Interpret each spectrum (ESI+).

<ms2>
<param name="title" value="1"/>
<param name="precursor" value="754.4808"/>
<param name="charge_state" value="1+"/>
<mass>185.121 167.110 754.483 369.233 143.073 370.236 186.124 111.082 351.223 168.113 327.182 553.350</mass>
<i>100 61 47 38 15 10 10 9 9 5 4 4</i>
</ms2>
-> The ion is C40H68NO12+. Confidence 1.00. RT 527 s.
Annotated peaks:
  754.483 C40H68NO12+ (precursor)
  327.182 C17H27O6+
  111.082 C7H11O+

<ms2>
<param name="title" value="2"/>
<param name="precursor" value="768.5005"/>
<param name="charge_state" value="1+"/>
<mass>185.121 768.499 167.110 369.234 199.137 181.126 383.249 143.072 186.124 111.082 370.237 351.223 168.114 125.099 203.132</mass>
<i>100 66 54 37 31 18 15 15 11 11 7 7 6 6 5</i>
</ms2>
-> The ion is C41H70NO12+. Confidence 1.00. RT 545 s.
Annotated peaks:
  768.499 C41H70NO12+ (precursor)
  111.082 C7H11O+

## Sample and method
Acquired on: maXis
Run details: method: C18 RP-UHPLC, maXis Impact, positive mode; run type: blank
Keywords: seed grants, leptospira
Accession: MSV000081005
